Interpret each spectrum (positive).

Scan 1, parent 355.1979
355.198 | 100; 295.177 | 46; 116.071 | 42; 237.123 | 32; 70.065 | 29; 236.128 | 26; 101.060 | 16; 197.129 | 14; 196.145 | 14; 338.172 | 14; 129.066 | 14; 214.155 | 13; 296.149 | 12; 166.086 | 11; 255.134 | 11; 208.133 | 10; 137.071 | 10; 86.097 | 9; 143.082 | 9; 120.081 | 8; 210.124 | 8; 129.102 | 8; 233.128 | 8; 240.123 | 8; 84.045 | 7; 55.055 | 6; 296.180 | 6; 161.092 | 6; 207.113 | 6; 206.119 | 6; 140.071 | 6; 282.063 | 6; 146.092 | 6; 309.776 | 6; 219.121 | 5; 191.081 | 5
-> Tentative composition C16H27N4O5+. (p = 0.62). It comes off at 83 s.
Peak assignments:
  m/z 355.198 C16H27N4O5+ (precursor)
  m/z 338.172 C16H24N3O5+
  m/z 296.149 C15H22NO5+
  m/z 295.177 C14H23N4O3+
  m/z 255.134 C12H19N2O4+
  m/z 240.123 C12H18NO4+
  m/z 237.123 C12H17N2O3+
  m/z 236.128 C13H18NO3+
  m/z 214.155 C10H20N3O2+
  m/z 210.124 C10H16N3O2+
  m/z 208.133 C12H18NO2+
  m/z 207.113 C11H15N2O2+
  m/z 206.119 C12H16NO2+
  m/z 197.129 C10H17N2O2+
  m/z 196.145 C10H18N3O+
  m/z 191.081 C10H11N2O2+
  m/z 166.086 C9H12NO2+
  m/z 161.092 C6H13N2O3+
  m/z 146.092 C5H12N3O2+
  m/z 143.082 C6H11N2O2+
  m/z 140.071 C7H10NO2+
  m/z 137.071 C7H9N2O+
  m/z 129.102 C6H13N2O+
  m/z 129.066 C5H9N2O2+
  m/z 120.081 C8H10N+
  m/z 116.071 C5H10NO2+
  m/z 101.060 C5H9O2+
  m/z 86.097 C5H12N+
  m/z 84.045 C4H6NO+
  m/z 70.065 C4H8N+
  m/z 55.055 C4H7+

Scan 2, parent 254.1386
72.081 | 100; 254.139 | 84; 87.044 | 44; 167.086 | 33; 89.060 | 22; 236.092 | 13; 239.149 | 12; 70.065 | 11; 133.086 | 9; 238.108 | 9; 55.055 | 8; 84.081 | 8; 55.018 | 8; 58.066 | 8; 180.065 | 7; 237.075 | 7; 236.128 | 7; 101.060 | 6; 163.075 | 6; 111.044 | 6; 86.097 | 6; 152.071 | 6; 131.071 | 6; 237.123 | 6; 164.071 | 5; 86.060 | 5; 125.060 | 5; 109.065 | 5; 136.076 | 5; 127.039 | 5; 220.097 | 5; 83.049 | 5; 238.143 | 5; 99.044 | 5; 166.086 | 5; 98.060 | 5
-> Composition C13H20NO4+; not identified further. (p = 0.91). It comes off at 87 s.
Peak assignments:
  m/z 254.139 C13H20NO4+ (precursor)
  m/z 238.108 C12H16NO4+
  m/z 236.128 C13H18NO3+
  m/z 220.097 C12H14NO3+
  m/z 180.065 C9H10NO3+
  m/z 166.086 C9H12NO2+
  m/z 164.071 C9H10NO2+
  m/z 163.075 C10H11O2+
  m/z 152.071 C8H10NO2+
  m/z 136.076 C8H10NO+
  m/z 133.086 C6H13O3+
  m/z 131.071 C6H11O3+
  m/z 127.039 C6H7O3+
  m/z 125.060 C7H9O2+
  m/z 111.044 C6H7O2+
  m/z 109.065 C7H9O+
  m/z 101.060 C5H9O2+
  m/z 99.044 C5H7O2+
  m/z 98.060 C5H8NO+
  m/z 89.060 C4H9O2+
  m/z 87.044 C4H7O2+
  m/z 86.097 C5H12N+
  m/z 86.060 C4H8NO+
  m/z 84.081 C5H10N+
  m/z 83.049 C5H7O+
  m/z 72.081 C4H10N+
  m/z 70.065 C4H8N+
  m/z 58.066 C3H8N+
  m/z 55.055 C4H7+
  m/z 55.018 C3H3O+

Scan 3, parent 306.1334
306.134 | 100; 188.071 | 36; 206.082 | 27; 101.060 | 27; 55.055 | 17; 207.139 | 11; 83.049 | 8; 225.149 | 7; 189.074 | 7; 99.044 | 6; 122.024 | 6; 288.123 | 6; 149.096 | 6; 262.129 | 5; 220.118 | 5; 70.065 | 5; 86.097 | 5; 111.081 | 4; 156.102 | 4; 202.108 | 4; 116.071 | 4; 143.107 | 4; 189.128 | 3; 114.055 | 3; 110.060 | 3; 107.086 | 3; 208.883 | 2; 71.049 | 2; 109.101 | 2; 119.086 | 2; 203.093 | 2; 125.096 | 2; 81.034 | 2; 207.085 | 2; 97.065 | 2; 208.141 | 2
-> Tentative composition C16H20NO5+. (p = 0.74). It comes off at 100 s.
Peak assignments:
  m/z 306.134 C16H20NO5+ (precursor)
  m/z 288.123 C16H18NO4+
  m/z 207.139 C13H19O2+
  m/z 206.082 C11H12NO3+
  m/z 202.108 C9H16NO4+
  m/z 189.128 C13H17O+
  m/z 188.071 C11H10NO2+
  m/z 156.102 C8H14NO2+
  m/z 149.096 C10H13O+
  m/z 143.107 C8H15O2+
  m/z 125.096 C8H13O+
  m/z 122.024 C6H4NO2+
  m/z 119.086 C9H11+
  m/z 116.071 C5H10NO2+
  m/z 114.055 C5H8NO2+
  m/z 111.081 C7H11O+
  m/z 110.060 C6H8NO+
  m/z 109.101 C8H13+
  m/z 107.086 C8H11+
  m/z 101.060 C5H9O2+
  m/z 99.044 C5H7O2+
  m/z 97.065 C6H9O+
  m/z 86.097 C5H12N+
  m/z 83.049 C5H7O+
  m/z 81.034 C5H5O+
  m/z 71.049 C4H7O+
  m/z 70.065 C4H8N+
  m/z 55.055 C4H7+

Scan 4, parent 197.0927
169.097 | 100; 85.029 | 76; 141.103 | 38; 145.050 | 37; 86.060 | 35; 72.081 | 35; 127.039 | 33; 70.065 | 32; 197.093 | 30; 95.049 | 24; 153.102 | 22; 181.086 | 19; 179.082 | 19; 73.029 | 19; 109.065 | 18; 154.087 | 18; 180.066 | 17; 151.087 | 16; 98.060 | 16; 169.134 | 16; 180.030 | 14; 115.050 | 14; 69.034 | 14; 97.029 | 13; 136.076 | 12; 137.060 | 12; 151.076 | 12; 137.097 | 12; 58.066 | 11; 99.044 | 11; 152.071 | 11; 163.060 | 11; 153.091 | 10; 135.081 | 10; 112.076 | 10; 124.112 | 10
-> Formula only (level 4): C9H12N2O3, [M+H]+. It comes off at 104 s.
Peak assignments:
  m/z 197.093 C9H13N2O3+ (precursor)
  m/z 180.066 C9H10NO3+
  m/z 179.082 C9H11N2O2+
  m/z 169.097 C8H13N2O2+
  m/z 154.087 C8H12NO2+
  m/z 153.102 C8H13N2O+
  m/z 152.071 C8H10NO2+
  m/z 151.087 C8H11N2O+
  m/z 141.103 C7H13N2O+
  m/z 137.060 C8H9O2+
  m/z 136.076 C8H10NO+
  m/z 127.039 C6H7O3+
  m/z 115.050 C4H7N2O2+
  m/z 112.076 C6H10NO+
  m/z 109.065 C7H9O+
  m/z 99.044 C5H7O2+
  m/z 98.060 C5H8NO+
  m/z 97.029 C5H5O2+
  m/z 95.049 C6H7O+
  m/z 86.060 C4H8NO+
  m/z 85.029 C4H5O2+
  m/z 73.029 C3H5O2+
  m/z 72.081 C4H10N+
  m/z 70.065 C4H8N+
  m/z 69.034 C4H5O+
  m/z 58.066 C3H8N+

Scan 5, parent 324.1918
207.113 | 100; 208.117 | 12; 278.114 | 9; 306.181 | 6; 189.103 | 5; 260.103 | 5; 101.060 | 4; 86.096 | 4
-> Tentative composition C16H26N3O4+. (p = 0.79). It comes off at 113 s.
Peak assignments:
  m/z 306.181 C16H24N3O3+
  m/z 207.113 C11H15N2O2+
  m/z 189.103 C11H13N2O+
  m/z 101.060 C5H9O2+
  m/z 86.096 C5H12N+

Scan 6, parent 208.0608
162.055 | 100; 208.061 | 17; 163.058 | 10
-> C10H10NO4+; most likely C10H9NO4 as [M+H]+. No structure assigned. (p = 0.91). It comes off at 114 s.
Peak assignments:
  m/z 208.061 C10H10NO4+ (precursor)
  m/z 162.055 C9H8NO2+

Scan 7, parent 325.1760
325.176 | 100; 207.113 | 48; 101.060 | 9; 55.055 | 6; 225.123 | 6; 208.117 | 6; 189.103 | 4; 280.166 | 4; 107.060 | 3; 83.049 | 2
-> Tentative composition C16H25N2O5+. This ion alone may not settle the call. (p = 0.59). It comes off at 123 s.
Peak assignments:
  m/z 325.176 C16H25N2O5+ (precursor)
  m/z 225.123 C11H17N2O3+
  m/z 207.113 C11H15N2O2+
  m/z 189.103 C11H13N2O+
  m/z 107.060 C6H7N2+
  m/z 101.060 C5H9O2+
  m/z 83.049 C5H7O+
  m/z 55.055 C4H7+

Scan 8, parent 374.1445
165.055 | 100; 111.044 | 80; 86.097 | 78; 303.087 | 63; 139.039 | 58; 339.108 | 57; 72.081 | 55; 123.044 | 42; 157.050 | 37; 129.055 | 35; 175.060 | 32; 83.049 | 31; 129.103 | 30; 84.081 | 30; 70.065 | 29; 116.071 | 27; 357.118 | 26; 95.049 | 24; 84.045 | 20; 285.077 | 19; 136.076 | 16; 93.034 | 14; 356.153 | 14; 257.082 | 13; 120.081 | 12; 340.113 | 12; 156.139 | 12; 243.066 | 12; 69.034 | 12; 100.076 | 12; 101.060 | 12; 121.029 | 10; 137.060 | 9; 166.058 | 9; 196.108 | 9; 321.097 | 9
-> Composition C16H24NO9+; not identified further. (p = 1.00). It comes off at 127 s.
Peak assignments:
  m/z 357.118 C16H21O9+
  m/z 339.108 C16H19O8+
  m/z 321.097 C16H17O7+
  m/z 303.087 C16H15O6+
  m/z 285.077 C16H13O5+
  m/z 257.082 C15H13O4+
  m/z 243.066 C14H11O4+
  m/z 175.060 C7H11O5+
  m/z 165.055 C9H9O3+
  m/z 157.050 C7H9O4+
  m/z 156.139 C9H18NO+
  m/z 139.039 C7H7O3+
  m/z 137.060 C8H9O2+
  m/z 129.055 C6H9O3+
  m/z 123.044 C7H7O2+
  m/z 121.029 C7H5O2+
  m/z 111.044 C6H7O2+
  m/z 101.060 C5H9O2+
  m/z 95.049 C6H7O+
  m/z 93.034 C6H5O+
  m/z 83.049 C5H7O+
  m/z 69.034 C4H5O+

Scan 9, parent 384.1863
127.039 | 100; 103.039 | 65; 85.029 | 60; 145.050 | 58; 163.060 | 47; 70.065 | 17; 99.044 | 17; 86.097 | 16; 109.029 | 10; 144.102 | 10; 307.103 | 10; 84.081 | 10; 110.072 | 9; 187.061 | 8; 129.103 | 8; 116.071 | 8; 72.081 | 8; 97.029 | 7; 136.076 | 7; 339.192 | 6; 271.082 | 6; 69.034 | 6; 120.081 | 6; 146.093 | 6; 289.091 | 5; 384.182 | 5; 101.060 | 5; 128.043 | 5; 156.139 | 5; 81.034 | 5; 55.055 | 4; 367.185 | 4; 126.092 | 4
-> C15H30NO10+; most likely C15H26O10 as [M+NH4]+. No structure assigned. Class: Saccharolipids. (p = 0.98). It comes off at 128 s.
Possible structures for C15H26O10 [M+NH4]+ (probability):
  CC(C)OC1OC(COC(=O)CC(C)(O)CC(=O)O)C(O)C(O)C1O (0.10)
  CC(C)OC1OC(CO)C(OC(=O)CC(C)(O)CC(=O)O)C(O)C1O (0.05)
  other (0.85)
Peak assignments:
  m/z 307.103 C12H19O9+
  m/z 289.091 C12H17O8+
  m/z 271.082 C12H15O7+
  m/z 187.061 C8H11O5+
  m/z 163.060 C6H11O5+
  m/z 156.139 C9H18NO+
  m/z 145.050 C6H9O4+
  m/z 127.039 C6H7O3+
  m/z 109.029 C6H5O2+
  m/z 103.039 C4H7O3+
  m/z 101.060 C5H9O2+
  m/z 99.044 C5H7O2+
  m/z 97.029 C5H5O2+
  m/z 85.029 C4H5O2+
  m/z 81.034 C5H5O+
  m/z 69.034 C4H5O+
  m/z 55.055 C4H7+

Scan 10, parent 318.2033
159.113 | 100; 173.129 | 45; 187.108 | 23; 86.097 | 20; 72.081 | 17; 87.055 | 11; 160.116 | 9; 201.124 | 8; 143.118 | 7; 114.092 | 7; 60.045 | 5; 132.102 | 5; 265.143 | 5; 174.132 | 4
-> C14H28N3O5+; most likely C14H27N3O5 as [M+H]+. No structure assigned. (p = 0.95). It comes off at 129 s.
Possible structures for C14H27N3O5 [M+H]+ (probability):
  Ser-Val-Leu, CC(C)CC(NC(=O)C(NC(=O)C(N)CO)C(C)C)C(=O)O (0.14)
  Ser-Val-Ile, CCC(C)C(NC(=O)C(NC(=O)C(N)CO)C(C)C)C(=O)O (0.12)
  other (0.74)
Peak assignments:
  m/z 201.124 C9H17N2O3+
  m/z 187.108 C8H15N2O3+
  m/z 173.129 C8H17N2O2+
  m/z 159.113 C7H15N2O2+
  m/z 143.118 C7H15N2O+
  m/z 132.102 C6H14NO2+
  m/z 114.092 C6H12NO+
  m/z 87.055 C3H7N2O+
  m/z 86.097 C5H12N+
  m/z 72.081 C4H10N+
  m/z 60.045 C2H6NO+

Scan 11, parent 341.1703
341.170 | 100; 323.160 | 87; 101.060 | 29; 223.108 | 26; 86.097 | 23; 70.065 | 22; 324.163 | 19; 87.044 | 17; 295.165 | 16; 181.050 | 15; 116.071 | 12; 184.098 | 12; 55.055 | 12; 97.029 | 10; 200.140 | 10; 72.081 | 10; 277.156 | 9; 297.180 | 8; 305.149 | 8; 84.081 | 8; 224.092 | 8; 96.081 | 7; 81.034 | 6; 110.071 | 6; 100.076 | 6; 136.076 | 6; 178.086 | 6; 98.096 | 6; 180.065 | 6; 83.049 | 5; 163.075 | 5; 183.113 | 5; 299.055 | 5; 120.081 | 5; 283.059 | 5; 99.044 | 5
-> C16H25N2O6+; most likely C16H24N2O6 as [M+H]+. No structure assigned. (p = 0.74). It comes off at 131 s.
Possible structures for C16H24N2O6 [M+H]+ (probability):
  Miridesap, O=C(O)C1CCCN1C(=O)CCCCC(=O)N1CCCC1C(=O)O (0.15)
  CC(C)C1C(=O)N2CCCC2C2(O)OC(C(=O)O)(C(C)C)C(=O)N12 (0.03)
  other (0.82)
Peak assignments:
  m/z 341.170 C16H25N2O6+ (precursor)
  m/z 323.160 C16H23N2O5+
  m/z 305.149 C16H21N2O4+
  m/z 295.165 C15H23N2O4+
  m/z 277.156 C15H21N2O3+
  m/z 224.092 C11H14NO4+
  m/z 223.108 C11H15N2O3+
  m/z 184.098 C9H14NO3+
  m/z 183.113 C9H15N2O2+
  m/z 181.050 C9H9O4+
  m/z 180.065 C9H10NO3+
  m/z 178.086 C10H12NO2+
  m/z 163.075 C10H11O2+
  m/z 136.076 C8H10NO+
  m/z 120.081 C8H10N+
  m/z 116.071 C5H10NO2+
  m/z 101.060 C5H9O2+
  m/z 100.076 C5H10NO+
  m/z 99.044 C5H7O2+
  m/z 98.096 C6H12N+
  m/z 97.029 C5H5O2+
  m/z 96.081 C6H10N+
  m/z 87.044 C4H7O2+
  m/z 86.097 C5H12N+
  m/z 84.081 C5H10N+
  m/z 83.049 C5H7O+
  m/z 81.034 C5H5O+
  m/z 72.081 C4H10N+
  m/z 70.065 C4H8N+
  m/z 55.055 C4H7+

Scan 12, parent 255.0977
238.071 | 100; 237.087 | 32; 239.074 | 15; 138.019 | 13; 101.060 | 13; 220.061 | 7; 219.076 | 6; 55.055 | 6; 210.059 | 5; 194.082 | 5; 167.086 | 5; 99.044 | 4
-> Composition C11H15N2O5+; not identified further. (p = 1.00). It comes off at 138 s.
Peak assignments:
  m/z 238.071 C11H12NO5+
  m/z 237.087 C11H13N2O4+
  m/z 220.061 C11H10NO4+
  m/z 219.076 C11H11N2O3+
  m/z 194.082 C10H12NO3+
  m/z 138.019 C6H4NO3+
  m/z 101.060 C5H9O2+
  m/z 99.044 C5H7O2+
  m/z 55.055 C4H7+

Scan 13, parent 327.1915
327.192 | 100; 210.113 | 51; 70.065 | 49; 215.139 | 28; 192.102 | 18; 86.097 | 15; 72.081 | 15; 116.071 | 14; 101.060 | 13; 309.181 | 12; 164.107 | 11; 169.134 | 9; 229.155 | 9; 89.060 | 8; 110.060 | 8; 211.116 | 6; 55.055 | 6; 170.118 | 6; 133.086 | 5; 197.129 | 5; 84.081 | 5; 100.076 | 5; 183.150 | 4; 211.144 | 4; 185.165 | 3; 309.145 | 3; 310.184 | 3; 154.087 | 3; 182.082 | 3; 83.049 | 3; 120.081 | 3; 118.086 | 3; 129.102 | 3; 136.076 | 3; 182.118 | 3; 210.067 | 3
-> C16H27N2O5+; most likely C16H26N2O5 as [M+H]+. No structure assigned. Class: Carboxylic acids and derivatives. (p = 0.97). It comes off at 138 s.
Peak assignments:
  m/z 327.192 C16H27N2O5+ (precursor)
  m/z 309.181 C16H25N2O4+
  m/z 229.155 C11H21N2O3+
  m/z 215.139 C10H19N2O3+
  m/z 211.144 C11H19N2O2+
  m/z 210.113 C11H16NO3+
  m/z 197.129 C10H17N2O2+
  m/z 192.102 C11H14NO2+
  m/z 185.165 C10H21N2O+
  m/z 183.150 C10H19N2O+
  m/z 182.118 C10H16NO2+
  m/z 182.082 C9H12NO3+
  m/z 170.118 C9H16NO2+
  m/z 169.134 C9H17N2O+
  m/z 164.107 C10H14NO+
  m/z 154.087 C8H12NO2+
  m/z 136.076 C8H10NO+
  m/z 133.086 C6H13O3+
  m/z 129.102 C6H13N2O+
  m/z 120.081 C8H10N+
  m/z 118.086 C5H12NO2+
  m/z 116.071 C5H10NO2+
  m/z 110.060 C6H8NO+
  m/z 101.060 C5H9O2+
  m/z 100.076 C5H10NO+
  m/z 89.060 C4H9O2+
  m/z 86.097 C5H12N+
  m/z 84.081 C5H10N+
  m/z 83.049 C5H7O+
  m/z 72.081 C4H10N+
  m/z 70.065 C4H8N+
  m/z 55.055 C4H7+

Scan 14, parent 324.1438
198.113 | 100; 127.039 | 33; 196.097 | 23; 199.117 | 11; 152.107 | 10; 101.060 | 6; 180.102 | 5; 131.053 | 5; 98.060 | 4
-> C16H22NO6+; most likely C16H21NO6 as [M+H]+. No structure assigned. (p = 0.86). It comes off at 139 s.
Peak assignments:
  m/z 198.113 C10H16NO3+
  m/z 196.097 C10H14NO3+
  m/z 180.102 C10H14NO2+
  m/z 152.107 C9H14NO+
  m/z 127.039 C6H7O3+
  m/z 101.060 C5H9O2+
  m/z 98.060 C5H8NO+

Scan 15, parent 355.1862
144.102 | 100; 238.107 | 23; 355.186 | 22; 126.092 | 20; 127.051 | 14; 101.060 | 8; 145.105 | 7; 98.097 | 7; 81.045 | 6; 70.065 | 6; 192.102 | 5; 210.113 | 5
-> Tentative composition C17H27N2O6+. (p = 0.59). It comes off at 144 s.
Peak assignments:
  m/z 355.186 C17H27N2O6+ (precursor)
  m/z 238.107 C12H16NO4+
  m/z 210.113 C11H16NO3+
  m/z 192.102 C11H14NO2+
  m/z 144.102 C7H14NO2+
  m/z 127.051 C5H7N2O2+
  m/z 126.092 C7H12NO+
  m/z 101.060 C5H9O2+
  m/z 98.097 C6H12N+
  m/z 81.045 C4H5N2+
  m/z 70.065 C4H8N+

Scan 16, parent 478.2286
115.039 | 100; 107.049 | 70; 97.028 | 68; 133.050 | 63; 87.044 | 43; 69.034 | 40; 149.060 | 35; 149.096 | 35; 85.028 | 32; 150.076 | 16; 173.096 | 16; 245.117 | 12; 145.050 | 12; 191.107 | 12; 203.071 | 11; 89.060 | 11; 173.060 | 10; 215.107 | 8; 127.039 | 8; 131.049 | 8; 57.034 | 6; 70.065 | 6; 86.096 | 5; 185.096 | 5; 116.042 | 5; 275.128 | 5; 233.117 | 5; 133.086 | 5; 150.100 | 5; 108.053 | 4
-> Composition C21H36NO11+; not identified further. (p = 1.00). It comes off at 152 s.
Peak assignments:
  m/z 245.117 C15H17O3+
  m/z 233.117 C14H17O3+
  m/z 215.107 C14H15O2+
  m/z 203.071 C12H11O3+
  m/z 191.107 C12H15O2+
  m/z 185.096 C13H13O+
  m/z 173.096 C12H13O+
  m/z 173.060 C11H9O2+
  m/z 150.076 C5H12NO4+
  m/z 149.096 C10H13O+
  m/z 149.060 C9H9O2+
  m/z 145.050 C6H9O4+
  m/z 133.086 C6H13O3+
  m/z 133.050 C5H9O4+
  m/z 131.049 C9H7O+
  m/z 127.039 C6H7O3+
  m/z 115.039 C5H7O3+
  m/z 107.049 C7H7O+
  m/z 97.028 C5H5O2+
  m/z 89.060 C4H9O2+
  m/z 87.044 C4H7O2+
  m/z 85.028 C4H5O2+
  m/z 69.034 C4H5O+
  m/z 57.034 C3H5O+

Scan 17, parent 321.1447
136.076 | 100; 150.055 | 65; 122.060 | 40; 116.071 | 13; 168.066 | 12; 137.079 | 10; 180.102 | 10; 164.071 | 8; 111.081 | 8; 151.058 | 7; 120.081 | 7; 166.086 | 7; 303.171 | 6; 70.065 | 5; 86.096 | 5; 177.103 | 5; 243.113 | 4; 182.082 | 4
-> Tentative composition C16H21N2O5+. This ion alone may not settle the call. (p = 0.57). It comes off at 153 s.
Peak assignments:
  m/z 243.113 C14H15N2O2+
  m/z 182.082 C9H12NO3+
  m/z 180.102 C10H14NO2+
  m/z 177.103 C10H13N2O+
  m/z 168.066 C8H10NO3+
  m/z 166.086 C9H12NO2+
  m/z 164.071 C9H10NO2+
  m/z 150.055 C8H8NO2+
  m/z 136.076 C8H10NO+
  m/z 122.060 C7H8NO+
  m/z 120.081 C8H10N+
  m/z 116.071 C5H10NO2+
  m/z 111.081 C7H11O+
  m/z 86.096 C5H12N+
  m/z 70.065 C4H8N+

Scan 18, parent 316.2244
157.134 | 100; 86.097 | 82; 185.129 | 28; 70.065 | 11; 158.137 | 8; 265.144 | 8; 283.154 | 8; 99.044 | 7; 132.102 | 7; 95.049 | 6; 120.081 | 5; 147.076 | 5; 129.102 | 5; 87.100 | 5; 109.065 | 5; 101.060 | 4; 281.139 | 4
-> C15H30N3O4+; most likely C15H29N3O4 as [M+H]+. No structure assigned. (p = 0.95). It comes off at 153 s.
Possible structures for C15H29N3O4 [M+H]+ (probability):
  Ala-Ile-Ile, CCC(C)C(NC(=O)C(NC(=O)C(C)N)C(C)CC)C(=O)O (0.08)
  Ala-Ile-Leu, CCC(C)C(NC(=O)C(C)N)C(=O)NC(CC(C)C)C(=O)O (0.06)
  Ala-Leu-Ile, CCC(C)C(NC(=O)C(CC(C)C)NC(=O)C(C)N)C(=O)O (0.05)
  Ala-Leu-Leu, CC(C)CC(NC(=O)C(CC(C)C)NC(=O)C(C)N)C(=O)O (0.03)
  other (0.78)
Peak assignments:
  m/z 185.129 C9H17N2O2+
  m/z 157.134 C8H17N2O+
  m/z 147.076 C5H11N2O3+
  m/z 132.102 C6H14NO2+
  m/z 129.102 C6H13N2O+
  m/z 120.081 C8H10N+
  m/z 109.065 C7H9O+
  m/z 101.060 C5H9O2+
  m/z 99.044 C5H7O2+
  m/z 95.049 C6H7O+
  m/z 86.097 C5H12N+
  m/z 70.065 C4H8N+

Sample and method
Species: Homo sapiens
MS platform: Q Exactive
Study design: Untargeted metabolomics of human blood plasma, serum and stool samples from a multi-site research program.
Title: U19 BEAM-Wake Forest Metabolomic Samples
